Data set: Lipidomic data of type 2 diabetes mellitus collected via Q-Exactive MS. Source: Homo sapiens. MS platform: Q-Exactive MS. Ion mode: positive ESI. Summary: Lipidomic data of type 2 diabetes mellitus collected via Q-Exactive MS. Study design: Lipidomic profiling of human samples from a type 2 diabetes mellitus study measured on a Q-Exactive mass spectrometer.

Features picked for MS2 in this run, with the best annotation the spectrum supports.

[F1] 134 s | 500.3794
**high, over 40%** 59.0500 [C3H7O+]
**mid, 10 to 40%** 57.0707 [C4H9+], 86.0969, 89.0603 [C4H9O2+], 103.0757 [C5H11O2+], 115.1119 [C7H15O+], 133.0861 [C6H13O3+], 159.1379 [C9H19O2+], 483.3510, 500.3793 [precursor]
**low, up to 10%** 68.0689, 69.0705, 71.0863, 85.1019, 87.0446 [C4H7O2+], 87.0809, 87.0923, 96.0803, 101.0600 [C5H9O2+], 101.0965 [C6H13O+], 107.0490, 110.1007, 111.0443, 117.0916, 119.0856 [C9H11+], 129.0545, 135.0805 [C9H11O+], 147.1022, 173.1534 [C10H21O2+], 183.1868, 195.0359
C24H54NO9+; most likely C24H50O9 as [M+NH4]+. No structure assigned. Class: Organooxygen compounds. (p = 0.94)

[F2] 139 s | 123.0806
**high, over 40%** 123.0805 [precursor]
**mid, 10 to 40%** 81.0705 [C6H9+ (C2H2O lost)]
**low, up to 10%** 64.9279, 67.0548 [C5H7+ (C3H4O lost)], 79.0550 [C6H7+ (C2H4O lost)], 82.9455, 83.0610, 92.0265, 95.0498 [C6H7O+ (C2H4 lost)], 95.0608, 95.0860 [C7H11+ (CO lost)], 96.0812
C8H11O+; most likely C8H10O as [M+H]+. No structure assigned. (p = 0.97)

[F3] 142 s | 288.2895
**high, over 40%** 288.2894 [precursor]
**mid, 10 to 40%** 88.0761 [C4H10NO+], 106.0866 [C4H12NO2+], 183.0417, 247.0127
**low, up to 10%** 57.0707 [C4H9+], 70.0626, 70.0658 [C4H8N+], 71.0862 [C5H11+], 82.9898, 83.0498 [C5H7O+], 85.0654 [C5H9O+], 85.1018 [C6H13+], 86.0605, 90.9771, 107.0858 [C8H11+], 109.1011 [C8H13+], 113.0599, 117.0097, 140.8616, 148.0274, 150.0759, 165.0311, 168.1492, 179.9935, 229.0024, 265.9908
Ion formula C17H38NO2+; adduct and structure open. (p = 0.96).
Possible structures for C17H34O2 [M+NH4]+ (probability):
- Methyl hexadecanoate, CCCCCCCCCCCCCCCC(=O)OC: 0.26
- FA 17:0, CCCCCCCCCCCCCCCCC(=O)O: 0.22
- not listed: 0.52

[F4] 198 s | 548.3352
**high, over 40%** 184.0732 [C5H15NO4P+]
**mid, 10 to 40%** 86.0969 [C5H12N+], 125.0000 [C2H6O4P+]
**low, up to 10%** 57.0705, 60.0815, 71.0861 [C5H11+], 87.1002, 89.0602, 90.0635, 104.1074 [C5H14NO+], 105.1109, 121.0651, 133.0858, 134.0895, 185.0766, 186.0780, 292.2336, 404.2375, 530.3792, 531.3790, 548.3342 [precursor]
Ion formula C27H51NO8P+; adduct and structure open. (p = 0.94)

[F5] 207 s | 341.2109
**high, over 40%** 219.1378 [C14H19O2+]
**mid, 10 to 40%** 92.0205, 107.0492 [C7H7O+], 135.0804 [C9H11O+], 163.1115 [C11H15O+], 173.0959 [C12H13O+], 191.1067 [C12H15O2+]
**low, up to 10%** 56.9510, 57.0707, 62.9932, 69.0707, 71.0862, 85.9849, 90.9779, 95.0860, 109.1009, 133.0646 [C9H9O+], 147.0807 [C10H11O+], 190.0998, 202.9132, 220.1419, 225.1302, 341.2066
C22H29O3+; most likely C22H28O3 as [M+H]+. No structure assigned. (p = 0.95)

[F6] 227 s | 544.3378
**high, over 40%** 86.0970 [C5H12N+], 146.9816 [C2H5NaO4P+], 544.3369 [precursor]
**mid, 10 to 40%** 69.0706 [C5H9+], 104.1073 [C5H14NO+], 184.0733, 339.2891 [C19H40NaO3+], 485.2635
**low, up to 10%** 53.9186, 55.0551, 57.0343, 57.0707, 67.0550 [C5H7+], 71.0736, 71.0863, 79.0547, 81.0704 [C6H9+], 83.0861 [C6H11+], 85.1016, 87.0445, 93.0702, 95.0859 [C7H11+], 97.0652, 97.1016 [C7H13+], 107.0859, 109.1014 [C8H13+], 111.1169, 121.1014 [C9H13+], 123.1168, 124.9998, 135.1169 [C10H15+], 149.1327, 265.2530, 340.2920, 361.2712, 486.2678
Ion formula C26H52NNaO7P+; adduct and structure open. Class: Glycerophospholipids. (p = 0.99)

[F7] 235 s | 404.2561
**high, over 40%** 89.0603, 155.0258 [C8H8ClO+], 261.0887 [C12H18ClO4+]
**mid, 10 to 40%** 57.0707 [C4H9+], 71.0863 [C5H11+], 85.1018 [C6H13+], 133.0862, 199.0522 [C10H12ClO2+], 281.1660, 387.2288
**low, up to 10%** 52.9724, 54.9011, 80.0457, 92.0217, 98.1239, 126.9994, 159.8104, 169.0433, 202.9176, 220.9882, 243.0780, 261.0669, 295.2259, 325.1987, 404.2571 [precursor]
C21H39ClNO4+; most likely C21H35ClO4 as [M+NH4]+. No structure assigned. (p = 0.96).
Possible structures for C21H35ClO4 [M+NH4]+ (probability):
- 2-[2-[2-(2-chloro-4-nonylphenoxy)ethoxy]ethoxy]ethanol, CCCCCCCCCc1ccc(OCCOCCOCCO)c(Cl)c1: 0.08
- CCCCCCC(C)(C)c1ccc(OCCOCCOCCO)c(Cl)c1 (in silico): 0.08
- not listed: 0.84

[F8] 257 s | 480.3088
**high, over 40%** 86.0970 [C5H12N+], 104.1074 [C5H14NO+], 124.9999 [C2H6O4P+], 184.0733 [C5H15NO4P+], 339.2891
**mid, 10 to 40%** 60.0816 [C3H10N+], 62.0608 [C2H8NO+], 181.0258 [C5H10O5P+], 240.0991, 462.2968
**low, up to 10%** 55.0551, 57.0344, 57.0707, 67.0550, 69.0706 [C5H9+], 71.0735, 71.0864, 81.0706, 83.0861 [C6H11+], 85.1019, 87.1006, 93.0704, 95.0860 [C7H11+], 97.1016 [C7H13+], 98.9846 [H4O4P+], 109.1017, 111.1173, 121.1017, 135.1167, 155.0110, 163.0159, 265.2520, 308.2933, 340.2929, 419.2566, 420.2582
Ion formula C23H47NO7P+; adduct and structure open. Class: Glycerophospholipids. (p = 1.00)
